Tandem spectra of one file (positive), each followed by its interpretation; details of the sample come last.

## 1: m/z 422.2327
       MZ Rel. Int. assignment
 107.0859      1.00  C8H11+
 422.2323      0.80 C26H32NO4+ (precursor)
 159.1168      0.56 C12H15+
 404.2219      0.46 C26H30NO3+
 172.0883      0.36 C12H12O+•
 187.1119      0.28 C13H15O+
 298.1437      0.22 C18H20NO3+
 131.0856      0.22 C10H11+
 105.0703      0.21   C8H9+
  91.0547      0.20   C7H7+
 286.1434      0.19 C17H20NO3+
 201.0914      0.18 C13H13O2+
 173.0960      0.16 C12H13O+
 119.0857      0.15  C9H11+
Call: Composition C26H32NO4+; not identified further. RT = 574 s

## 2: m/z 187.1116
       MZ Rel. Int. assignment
 172.0882      1.00 C12H12O+•
 187.1116      0.89 C13H15O+ (precursor)
 159.1168      0.63 C12H15+
 169.1011      0.23 C13H13+
 144.0933      0.13 C11H12+•
 131.0856      0.12 C10H11+
 129.0699      0.10  C10H9+
 154.0776      0.09
 145.1011      0.08 C11H13+
 157.0648      0.08 C11H9O+
 105.0702      0.06   C8H9+
 119.0857      0.06  C9H11+
 159.0808      0.05 C11H11O+
 117.0701      0.05   C9H9+
Call: Composition C13H15O+; not identified further. Co-elutes with scan 1, which gives this ion as a fragment: possibly formed in the source. RT = 574 s

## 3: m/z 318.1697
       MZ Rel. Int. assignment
 228.1017      1.00 C14H14NO2+
 149.0961      0.91 C10H13O+
 318.1702      0.88 C18H24NO4+ (precursor)
 286.1434      0.81 C17H20NO3+
 244.1330      0.72 C15H18NO2+
 109.0651      0.53  C7H9O+
 138.0549      0.51 C7H8NO2+
 268.1331      0.38 C17H18NO2+
 176.0706      0.36 C10H10NO2+
 258.1486      0.36 C16H20NO2+
 123.0442      0.29 C7H7O2+
 211.0755      0.29
 188.0706      0.26 C11H10NO2+
 192.0654      0.24 C10H10NO3+
Call: Composition C18H24NO4+; not identified further. RT = 577 s

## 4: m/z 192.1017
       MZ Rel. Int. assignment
 192.1018      1.00 C11H14NO2+ (precursor)
 175.0753      0.72 C11H11O2+
 147.0804      0.16 C10H11O+
 160.0518      0.12 C10H8O2+•
 146.0600      0.09 C9H8NO+
 145.0648      0.06 C10H9O+
 177.0783      0.06
 115.0544      0.05
 132.0807      0.04
 117.0700      0.03
 144.0569      0.02
 132.0571      0.02
  91.0546      0.02   C7H7+
 160.0733      0.02
Call: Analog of 2-Methyl-5-hydroxytryptamine (Cc1[nH]c2ccc(O)cc2c1CCN); mass difference +0.9840, +O -HN. (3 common, 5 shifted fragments) Ion C11H14NO2+, neutral C11H13NO2. The link is tentative. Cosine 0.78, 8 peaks. RT = 577 s

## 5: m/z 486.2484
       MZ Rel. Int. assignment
 123.0443      1.00 C7H7O2+
 138.0550      0.97 C7H8NO2+
 192.1018      0.91 C11H14NO2+
  75.0447      0.85 C3H7O2+
 173.0960      0.78 C12H13O+
 175.1116      0.77 C12H15O+
 193.1052      0.68
 176.0708      0.58 C10H10NO2+
 175.0756      0.56 C11H11O2+
 176.1154      0.55
 174.1003      0.54
 168.0654      0.52 C8H10NO3+
 178.0860      0.51 C10H12NO2+
 119.0857      0.48  C9H11+
Call: Composition C27H36NO7+; not identified further. RT = 578 s

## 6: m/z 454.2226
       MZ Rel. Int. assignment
 107.0858      1.00  C8H11+
 123.0442      0.82 C7H7O2+
 119.0857      0.72  C9H11+
 159.1167      0.58 C12H15+
 147.0804      0.51 C10H11O+
 176.0705      0.50 C10H10NO2+
 168.0655      0.49 C8H10NO3+
  91.0547      0.44   C7H7+
 138.0549      0.43 C7H8NO2+
 173.0961      0.39 C12H13O+
 422.2391      0.37
 159.0803      0.36 C11H11O+
 105.0702      0.36   C8H9+
 187.1118      0.34 C13H15O+
Call: Composition C26H32NO6+; not identified further. RT = 578 s

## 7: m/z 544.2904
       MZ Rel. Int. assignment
 187.1117      1.00 C13H15O+
 175.0754      0.78 C11H11O2+
 192.1019      0.74 C11H14NO2+
 159.1168      0.74 C12H15+
 175.1117      0.69 C12H15O+
 436.2117      0.66
 138.0549      0.65 C7H8NO2+
 147.0806      0.63 C10H11O+
 222.1124      0.62 C12H16NO3+
 119.0857      0.61  C9H11+
 206.1176      0.57 C12H16NO2+
 159.0805      0.54 C11H11O+
 123.0442      0.51 C7H7O2+
 218.0812      0.48 C12H12NO3+
Call: Composition C30H42NO8+; not identified further. RT = 578 s

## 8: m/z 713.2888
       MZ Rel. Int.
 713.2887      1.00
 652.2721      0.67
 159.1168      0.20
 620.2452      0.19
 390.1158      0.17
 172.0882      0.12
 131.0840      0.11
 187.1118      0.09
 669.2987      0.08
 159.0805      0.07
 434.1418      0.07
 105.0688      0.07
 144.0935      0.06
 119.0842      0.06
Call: Unassigned. RT = 579 s

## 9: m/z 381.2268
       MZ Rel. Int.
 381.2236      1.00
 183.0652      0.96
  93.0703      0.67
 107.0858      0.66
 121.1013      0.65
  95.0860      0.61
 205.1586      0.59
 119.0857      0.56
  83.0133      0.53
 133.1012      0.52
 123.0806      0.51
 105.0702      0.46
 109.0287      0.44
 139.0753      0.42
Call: Unknown. RT = 579 s

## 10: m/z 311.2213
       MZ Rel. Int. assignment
 107.0859      1.00  C8H11+
  95.0860      0.89  C7H11+
 109.1015      0.84  C8H13+
 125.0962      0.63 C8H13O+
 105.0702      0.60   C8H9+
  93.0704      0.60   C7H9+
 121.1013      0.56  C9H13+
  81.0705      0.55   C6H9+
 123.0806      0.52 C8H11O+
 133.1012      0.48 C10H13+
 119.0857      0.48  C9H11+
 135.1169      0.44 C10H15+
 311.2194      0.44 C18H31O4+ (precursor)
 127.1119      0.42 C8H15O+
Call: Composition C18H31O4+; not identified further. RT = 580 s

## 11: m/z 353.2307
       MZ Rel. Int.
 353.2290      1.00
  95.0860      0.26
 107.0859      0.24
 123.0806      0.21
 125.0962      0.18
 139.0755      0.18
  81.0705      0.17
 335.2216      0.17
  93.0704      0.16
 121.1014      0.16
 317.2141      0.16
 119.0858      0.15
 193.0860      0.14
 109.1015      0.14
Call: No confident match or formula. RT = 582 s

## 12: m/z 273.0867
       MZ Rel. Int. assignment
 273.0869      1.00 C14H13N2O4+ (precursor)
 227.0818      0.10 C13H11N2O2+
  95.0860      0.09
 119.0858      0.09
 121.1014      0.08
 105.0703      0.08   C8H9+
 145.1013      0.08 C11H13+
  81.0705      0.07   C6H9+
 171.1169      0.07
 107.0860      0.07
 159.1169      0.06
 157.1011      0.06 C12H13+
  93.0704      0.06   C7H9+
 245.0926      0.06 C13H13N2O3+
Call: C14H13N2O4+ fits the precursor and fragments; [M+H]+ of C14H12N2O4. Structure not assigned. RT = 584 s

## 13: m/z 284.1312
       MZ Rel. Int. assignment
 183.1015      1.00 C10H15O3+
 165.0909      0.22 C10H13O2+
  97.1016      0.19  C7H13+
 137.0960      0.08 C9H13O+
 109.1015      0.05  C8H13+
 120.0479      0.04 C4H10NOS+
  97.0652      0.03
Call: Formula only (level 4): ion C14H22NO3S+; adduct uncertain. RT = 584 s

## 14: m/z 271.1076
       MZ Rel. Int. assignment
 257.0918      1.00 C14H13N2O3+
 211.0864      0.85 C13H11N2O+
 229.0970      0.66 C13H13N2O2+
 271.1079      0.55 C15H15N2O3+ (precursor)
 169.0759      0.31 C11H9N2+
 105.0702      0.17   C8H9+
 184.0755      0.12 C12H10NO+
 130.0652      0.10  C9H8N+
 225.1024      0.10 C14H13N2O+
 183.0917      0.10 C12H11N2+
  95.0859      0.06  C7H11+
 193.0757      0.06 C13H9N2+
 119.0857      0.06  C9H11+
 121.1013      0.06
Call: Ion C15H15N2O3+, likely [M+H]+ of C15H14N2O3; structure open. RT = 587 s.
Ranked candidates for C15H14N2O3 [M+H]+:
Sphecoline C, COC(=O)c1cc2c([nH]c3ccccc32)c(C(C)O)n1 (0.13)
COC(=O)c1cc2c([nH]c3ccccc32)c(CCO)n1 (in silico) (0.04)
other (0.83)

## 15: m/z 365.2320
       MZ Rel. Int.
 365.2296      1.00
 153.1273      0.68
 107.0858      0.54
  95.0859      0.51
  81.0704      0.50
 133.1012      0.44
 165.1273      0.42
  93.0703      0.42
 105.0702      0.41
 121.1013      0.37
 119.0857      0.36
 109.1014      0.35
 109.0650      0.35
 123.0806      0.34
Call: No annotation. RT = 588 s

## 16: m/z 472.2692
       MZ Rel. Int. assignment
 159.1168      1.00 C12H15+
 107.0859      0.98  C8H11+
 172.0882      0.76 C12H12O+•
 187.1118      0.68 C13H15O+
 131.0856      0.36 C10H11+
 105.0703      0.31   C8H9+
 110.0603      0.28 C6H8NO+
 404.2223      0.24 C26H30NO3+
 204.1383      0.23 C13H18NO+
  91.0547      0.22   C7H7+
 119.0857      0.21  C9H11+
  79.0548      0.21   C6H7+
 230.0812      0.20 C13H12NO3+
  93.0703      0.20   C7H9+
Call: Composition C27H38NO6+; not identified further. RT = 591 s

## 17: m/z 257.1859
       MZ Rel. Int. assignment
 212.1644      1.00 C12H22NO2+
  95.0860      0.94  C7H11+
 257.1858      0.91 C13H25N2O3+ (precursor)
 151.1481      0.51 C11H19+
 109.1015      0.35  C8H13+
  81.0704      0.28   C6H9+
 169.1586      0.20 C11H21O+
 194.1539      0.17 C12H20NO+
  97.1016      0.16  C7H13+
 196.1695      0.11 C12H22NO+
  83.0861      0.08  C6H11+
  71.0498      0.08  C4H7O+
 168.1381      0.07 C10H18NO+
  85.0653      0.05  C5H9O+
Call: Ion C13H25N2O3+, likely [M+H]+ of C13H24N2O3; structure open. Likely class: Carboxylic acids and derivatives. RT = 593 s

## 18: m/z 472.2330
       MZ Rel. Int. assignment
 107.0858      1.00  C8H11+
 159.1168      0.70 C12H15+
 187.1117      0.51 C13H15O+
 152.0341      0.46 C7H6NO3+
 172.0882      0.45 C12H12O+•
 119.0857      0.38  C9H11+
 131.0856      0.32 C10H11+
  93.0703      0.31   C7H9+
 147.0803      0.31 C10H11O+
  91.0547      0.27   C7H7+
 105.0702      0.25   C8H9+
  79.0548      0.19   C6H7+
  95.0859      0.18  C7H11+
 110.0603      0.16 C6H8NO+
Call: Composition C26H34NO7+; not identified further. RT = 594 s

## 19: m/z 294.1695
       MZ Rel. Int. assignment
 177.0909      1.00 C11H13O2+
 149.0960      0.85 C10H13O+
 131.0855      0.52 C10H11+
 105.0702      0.48   C8H9+
 248.2005      0.36
 276.1953      0.23
 234.1849      0.18
  72.0814      0.14 C4H10N+
  91.0546      0.13   C7H7+
 107.0858      0.12  C8H11+
  93.0703      0.10   C7H9+
 133.1011      0.10 C10H13+
 252.1956      0.10
 121.1013      0.09  C9H13+
Call: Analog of C-7-methyl substituted CFA-Ile (CCC(C)C(NC(=O)C1=CC(C)CC2C(=O)CCC12)C(=O)O); mass difference -14.0157, -CH2. (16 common, 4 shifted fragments) Formula C16H23NO4, [M+H]+. Probably one CH2 fewer (demethylated form or lower homolog); the site is not known. The formula is firmer than the structure. RT = 596 s

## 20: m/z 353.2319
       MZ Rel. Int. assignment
 127.1118      1.00 C8H15O+
 317.2107      0.73 C20H29O3+
  95.0860      0.72  C7H11+
  81.0704      0.61   C6H9+
 109.1015      0.57  C8H13+
 299.2000      0.57
 121.1013      0.53  C9H13+
 119.0857      0.52  C9H11+
 123.0806      0.49 C8H11O+
 107.0859      0.49  C8H11+
 165.1274      0.46 C11H17O+
 155.1066      0.45 C9H15O2+
 353.2307      0.42 C20H33O5+ (precursor)
 307.1183      0.41
Call: Ion C20H33O5+, likely [M+H]+ of C20H32O5; structure open. RT = 604 s

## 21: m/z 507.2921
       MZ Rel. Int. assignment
 507.2927      1.00 C26H44NaO8+ (precursor)
 307.1515      0.70 C15H24NaO5+
 249.1097      0.22 C12H18NaO4+
 151.0730      0.12 C7H12NaO2+
 223.1304      0.09 C11H20NaO3+
 379.2091      0.05 C19H32NaO6+
 489.2812      0.05
 407.2044      0.02
 471.2719      0.02
 275.1254      0.02
 107.0859      0.01
Call: Ion C26H44NaO8+, likely [M+Na]+ of C26H44O8; structure open. RT = 604 s

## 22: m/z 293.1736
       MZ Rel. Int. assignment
 293.1741      1.00 C17H25O4+ (precursor)
  95.0860      0.35  C7H11+
  81.0704      0.27   C6H9+
 109.1015      0.20  C8H13+
 163.1116      0.20 C11H15O+
 164.1196      0.16 C11H16O+•
 107.0858      0.11  C8H11+
 121.1013      0.11  C9H13+
 123.1169      0.10  C9H15+
 247.1440      0.10
  83.0861      0.10  C6H11+
  97.1016      0.10  C7H13+
 123.0806      0.08 C8H11O+
  93.0703      0.08   C7H9+
Call: Composition C17H25O4+; not identified further. RT = 605 s

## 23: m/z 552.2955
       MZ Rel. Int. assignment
 159.1168      1.00 C12H15+
 107.0859      0.77  C8H11+
 520.2695      0.74 C31H38NO6+
 172.0882      0.67 C12H12O+•
 187.1117      0.60 C13H15O+
 502.2589      0.55 C31H36NO5+
 133.1012      0.34 C10H13+
 131.0856      0.33 C10H11+
 105.0702      0.30   C8H9+
 484.2486      0.19 C31H34NO4+
 119.0857      0.18  C9H11+
  91.0547      0.18   C7H7+
 169.1011      0.18 C13H13+
 144.0934      0.17 C11H12+•
Call: Best ion formula, uncertain: C32H42NO7+. RT = 606 s

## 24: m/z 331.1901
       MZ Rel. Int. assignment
  83.0133      1.00 C4H3O2+
 107.0858      0.94  C8H11+
  95.0859      0.88  C7H11+
 119.0857      0.82  C9H11+
  81.0704      0.81   C6H9+
 109.1014      0.76  C8H13+
 181.0860      0.74 C10H13O3+
 121.1013      0.74  C9H13+
 133.1011      0.71 C10H13+
  93.0703      0.64   C7H9+
 105.0702      0.61   C8H9+
 123.1169      0.59  C9H15+
 137.0961      0.59 C9H13O+
 315.1942      0.59
Call: Composition C20H27O4+; not identified further. RT = 611 s

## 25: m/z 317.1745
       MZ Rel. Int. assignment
 189.1272      1.00 C13H17O+
 317.1741      0.75 C19H25O4+ (precursor)
 119.0857      0.44  C9H11+
 147.1167      0.33 C11H15+
 107.0858      0.31  C8H11+
  95.0859      0.30  C7H11+
 175.1116      0.30 C12H15O+
 105.0702      0.29   C8H9+
  81.0704      0.27   C6H9+
 145.1011      0.27 C11H13+
  93.0703      0.27   C7H9+
 133.1012      0.27 C10H13+
 121.1013      0.24  C9H13+
 299.1642      0.24 C19H23O3+
Call: Composition C19H25O4+; not identified further. RT = 616 s

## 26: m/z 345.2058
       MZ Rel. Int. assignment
  83.0133      1.00 C4H3O2+
 143.0338      0.58 C6H7O4+
 183.0651      0.44 C9H11O4+
 147.1167      0.34 C11H15+
 203.1793      0.32 C15H23+
 121.1012      0.29  C9H13+
 119.0856      0.29  C9H11+
 133.1011      0.27 C10H13+
 107.0858      0.27  C8H11+
 109.1014      0.24  C8H13+
 165.0545      0.22 C9H9O3+
 190.0860      0.20
 123.1169      0.17  C9H15+
 105.0701      0.16   C8H9+
Call: Composition C21H29O4+; not identified further. RT = 619 s

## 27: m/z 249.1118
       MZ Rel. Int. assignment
  83.0133      1.00 C4H3O2+
 175.0752      0.89 C11H11O2+
 231.1013      0.88 C14H15O3+
 191.0700      0.68 C11H11O3+
 249.1118      0.26 C14H17O4+ (precursor)
 203.1061      0.21 C13H15O2+
  85.0653      0.17  C5H9O+
 119.0856      0.12  C9H11+
 165.0546      0.09 C9H9O3+
 211.0963      0.09 C11H15O4+
 135.0803      0.08 C9H11O+
  91.0546      0.07   C7H7+
 107.0858      0.07  C8H11+
 133.1012      0.07 C10H13+
Call: Composition C14H17O4+; not identified further. RT = 621 s

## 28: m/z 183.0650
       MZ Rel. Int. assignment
  83.0133      1.00 C4H3O2+
 165.0545      0.45 C9H9O3+
 125.0234      0.30 C6H5O3+
 141.0545      0.29 C7H9O3+
 183.0652      0.22 C9H11O4+ (precursor)
  85.0289      0.07 C4H5O2+
  95.0495      0.03
 123.0442      0.03
 109.0287      0.03
 101.0236      0.03
  99.0444      0.03
 127.0391      0.02
Call: Composition C9H11O4+; not identified further. Co-elutes with scan 26, which gives this ion as a fragment: possibly formed in the source. RT = 622 s

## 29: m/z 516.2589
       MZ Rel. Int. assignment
 159.1169      1.00 C12H15+
 107.0859      0.87  C8H11+
 160.1202      0.50
 105.0703      0.38   C8H9+
 119.0857      0.38  C9H11+
  85.0653      0.34  C5H9O+
 131.0857      0.32 C10H11+
 187.1121      0.29 C13H15O+
  93.0703      0.28   C7H9+
 161.1326      0.28 C12H17+
 191.1432      0.23 C13H19O+
 189.1285      0.23 C13H17O+
 172.0883      0.23 C12H12O+•
  91.0547      0.22   C7H7+
Call: Composition C28H38NO8+; not identified further. RT = 622 s

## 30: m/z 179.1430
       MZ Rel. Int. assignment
 135.1168      1.00 C10H15+
 163.1116      0.70 C11H15O+
 107.0858      0.69  C8H11+
 121.1013      0.47  C9H13+
  95.0859      0.35  C7H11+
  93.0703      0.32   C7H9+
 145.1010      0.25 C11H13+
  81.0704      0.16   C6H9+
 139.0752      0.15
  79.0548      0.11   C6H7+
 123.0805      0.09 C8H11O+
 125.0598      0.09
 111.0443      0.08
 119.0856      0.08  C9H11+
Call: Composition C12H19O+; not identified further. RT = 625 s

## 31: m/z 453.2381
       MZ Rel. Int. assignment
 159.1167      1.00 C12H15+
 107.0858      0.89  C8H11+
 172.0881      0.83 C12H12O+•
 345.1442      0.53 C18H21N2O5+
 187.1117      0.50 C13H15O+
 131.0855      0.36 C10H11+
  93.0703      0.36   C7H9+
 105.0702      0.26   C8H9+
  96.0448      0.25 C5H6NO+
 202.1225      0.25 C13H16NO+
 144.0932      0.23 C11H12+•
 119.0856      0.22  C9H11+
 189.1273      0.21 C13H17O+
 169.1010      0.20 C13H13+
Call: Composition C26H33N2O5+; not identified further. RT = 626 s

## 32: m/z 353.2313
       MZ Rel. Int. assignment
  95.0859      1.00  C7H11+
  81.0704      0.79   C6H9+
 109.1014      0.61  C8H13+
 107.0858      0.60  C8H11+
 121.1013      0.52  C9H13+
 353.2292      0.49 C20H33O5+ (precursor)
 111.0807      0.43 C7H11O+
 173.1324      0.39 C13H17+
  97.1015      0.38  C7H13+
  93.0703      0.38   C7H9+
 167.1065      0.37 C10H15O2+
 125.0962      0.35 C8H13O+
 317.2108      0.35 C20H29O3+
 123.1169      0.35  C9H15+
Call: Best ion formula, uncertain: C20H33O5+. RT = 628 s

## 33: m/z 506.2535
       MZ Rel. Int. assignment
 131.0856      1.00 C10H11+
 133.1013      0.54 C10H13+
 282.1123      0.49 C17H16NO3+
 478.2591      0.29 C29H36NO5+
 105.0702      0.29   C8H9+
 374.1597      0.26 C20H24NO6+
 506.2539      0.24 C30H36NO6+ (precursor)
 107.0859      0.22  C8H11+
  91.0547      0.19   C7H7+
 346.1654      0.14 C19H24NO5+
 254.1174      0.12 C16H16NO2+
 171.1167      0.12 C13H15+
 314.1383      0.11 C18H20NO4+
  85.0653      0.11  C5H9O+
Call: Composition C30H36NO6+; not identified further. RT = 629 s

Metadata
Organism or sample type: Streptomyces sp. 11-1-2
Instrument: Q Exactive
Sample metadata: strain: 11-1-2; medium: modified maltose-yeast extract-malt extract agar; material: agar culture ethyl acetate extract; time: 14 days; genotype: wild type
Dataset: Metabolomics of plant pathogen Streptomyces sp. 11-1-2
